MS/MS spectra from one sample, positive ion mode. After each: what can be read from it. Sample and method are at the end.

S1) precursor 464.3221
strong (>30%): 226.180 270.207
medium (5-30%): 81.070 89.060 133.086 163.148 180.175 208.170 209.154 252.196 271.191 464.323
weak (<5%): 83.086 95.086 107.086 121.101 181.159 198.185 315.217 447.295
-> Formula only (level 4): ion C23H46NO8+; adduct uncertain. RT 7.6 min.
Peaks: 81.070 = C6H9+ | 89.060 = C4H9O2+ | 107.086 = C8H11+ | 163.148 = C12H19+ | 180.175 = C12H22N+ | 208.170 = C13H22NO+ | 209.154 = C13H21O2+ | 226.180 = C13H24NO2+ | 252.196 = C15H26NO2+ | 270.207 = C15H28NO3+ | 271.191 = C15H27O4+ | 315.217 = C17H31O5+ | 464.323 = precursor

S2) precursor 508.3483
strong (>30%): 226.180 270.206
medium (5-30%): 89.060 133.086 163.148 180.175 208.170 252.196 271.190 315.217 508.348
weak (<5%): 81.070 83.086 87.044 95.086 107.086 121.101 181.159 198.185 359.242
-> Formula only (level 4): ion C25H50NO9+; adduct uncertain. RT 7.7 min.
Peaks: 81.070 = C6H9+ | 89.060 = C4H9O2+ | 95.086 = C7H11+ | 107.086 = C8H11+ | 163.148 = C12H19+ | 180.175 = C12H22N+ | 208.170 = C13H22NO+ | 226.180 = C13H24NO2+ | 252.196 = C15H26NO2+ | 270.206 = C15H28NO3+ | 271.190 = C15H27O4+ | 315.217 = C17H31O5+ | 508.348 = precursor

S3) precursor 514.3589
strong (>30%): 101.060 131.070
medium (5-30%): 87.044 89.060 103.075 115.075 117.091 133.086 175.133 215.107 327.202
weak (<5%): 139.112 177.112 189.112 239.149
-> Ion C24H52NO10+, likely [M+NH4]+ of C24H48O10; structure open. Confidence 0.96. RT 7.8 min.
Peaks: 87.044 = C4H7O2+ | 89.060 = C4H9O2+ | 101.060 = C5H9O2+ | 103.075 = C5H11O2+ | 115.075 = C6H11O2+ | 117.091 = C6H13O2+ | 131.070 = C6H11O3+ | 139.112 = C9H15O+ | 175.133 = C9H19O3+ | 177.112 = C8H17O4+ | 215.107 = C14H15O2+ | 239.149 = C10H23O6+ | 327.202 = C14H31O8+

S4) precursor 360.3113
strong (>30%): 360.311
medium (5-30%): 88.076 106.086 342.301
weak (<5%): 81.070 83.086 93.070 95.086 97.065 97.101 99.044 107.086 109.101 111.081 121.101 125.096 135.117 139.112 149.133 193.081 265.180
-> Level 3: related to the [M+H]+ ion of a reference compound, O=C(CCCCCCCCCO)N(CCO)CCO, with +C6H12 (+84.0939 Da). Likely C20H41NO4, observed as [M+H]+. The link is tentative. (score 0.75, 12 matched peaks). RT 7.8 min.
Peaks: 81.070 = C6H9+ | 83.086 = C6H11+ | 88.076 = C4H10NO+ | 93.070 = C7H9+ | 95.086 = C7H11+ | 97.065 = C6H9O+ | 97.101 = C7H13+ | 106.086 = C4H12NO2+ | 107.086 = C8H11+ | 111.081 = C7H11O+ | 135.117 = C10H15+ | 342.301 = C20H40NO3+ (loss of H2O) | 360.311 = precursor

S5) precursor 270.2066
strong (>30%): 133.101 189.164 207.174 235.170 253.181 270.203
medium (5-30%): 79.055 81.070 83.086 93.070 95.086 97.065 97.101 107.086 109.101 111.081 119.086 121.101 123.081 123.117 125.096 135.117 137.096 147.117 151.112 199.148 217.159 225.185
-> Ion C15H28NO3+, likely [M+NH4]+ of C15H24O3; structure open. Confidence 0.97. RT 7.9 min.
Peaks: 79.055 = C6H7+ | 81.070 = C6H9+ | 83.086 = C6H11+ | 93.070 = C7H9+ | 95.086 = C7H11+ | 97.065 = C6H9O+ | 97.101 = C7H13+ | 107.086 = C8H11+ | 109.101 = C8H13+ | 111.081 = C7H11O+ | 119.086 = C9H11+ | 121.101 = C9H13+ | 123.081 = C8H11O+ | 123.117 = C9H15+ | 125.096 = C8H13O+ | 135.117 = C10H15+ | 137.096 = C9H13O+ | 147.117 = C11H15+ | 151.112 = C10H15O+ | 189.164 = C14H21+ (loss of CH7NO3) | 199.148 = C15H19+ (loss of H9NO3) | 207.174 = C14H23O+ (loss of CH5NO2) | 217.159 = C15H21O+ (loss of 2 H2O + NH3) | 225.185 = C14H25O2+ (loss of CH3NO) | 235.170 = C15H23O2+ (loss of H2O + NH3) | 253.181 = C15H25O3+ (loss of NH3)

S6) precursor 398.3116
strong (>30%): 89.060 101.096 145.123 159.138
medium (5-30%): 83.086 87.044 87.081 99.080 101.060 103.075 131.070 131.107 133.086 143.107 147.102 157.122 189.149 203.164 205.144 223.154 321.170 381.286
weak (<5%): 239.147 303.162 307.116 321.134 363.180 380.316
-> Ion C19H44NO7+, likely [M+NH4]+ of C19H40O7; structure open. Likely class: Organooxygen compounds. Confidence 0.92. RT 7.9 min.
Peaks: 83.086 = C6H11+ | 87.044 = C4H7O2+ | 87.081 = C5H11O+ | 89.060 = C4H9O2+ | 99.080 = C6H11O+ | 101.060 = C5H9O2+ | 101.096 = C6H13O+ | 103.075 = C5H11O2+ | 131.070 = C6H11O3+ | 131.107 = C7H15O2+ | 143.107 = C8H15O2+ | 145.123 = C8H17O2+ | 147.102 = C7H15O3+ | 157.122 = C9H17O2+ | 159.138 = C9H19O2+ | 189.149 = C10H21O3+ | 203.164 = C11H23O3+ | 205.144 = C10H21O4+ | 223.154 = C10H23O5+ | 381.286 = C19H41O7+ (loss of NH3)

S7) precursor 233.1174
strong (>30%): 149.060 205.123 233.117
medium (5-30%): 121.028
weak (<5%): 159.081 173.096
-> Ion formula C14H17O3+; adduct and structure open. Likely class: Organooxygen compounds. Confidence 1.00. RT 7.9 min.
Peaks: 121.028 = C7H5O2+ | 149.060 = C9H9O2+ (loss of C5H8O) | 205.123 = C13H17O2+ (loss of CO) | 233.117 = precursor

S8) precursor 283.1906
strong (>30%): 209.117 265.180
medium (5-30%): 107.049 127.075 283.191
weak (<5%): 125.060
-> Ion C16H27O4+, likely [M+H]+ of C16H26O4; structure open. Confidence 0.91. RT 7.9 min.
Peaks: 107.049 = C7H7O+ | 125.060 = C7H9O2+ | 127.075 = C7H11O2+ | 209.117 = C12H17O3+ (loss of C4H10O) | 265.180 = C16H25O3+ (loss of H2O) | 283.191 = precursor

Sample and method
Source given for the study: Ocean Environmental Samples
Instrument: Q Exactive
Study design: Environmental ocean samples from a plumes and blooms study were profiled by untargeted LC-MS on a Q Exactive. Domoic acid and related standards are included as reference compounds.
Method: Q Exactive LC-MS
Data set: 220420 PlumesBlooms EnvMetabOrbi
Tags: Ocean
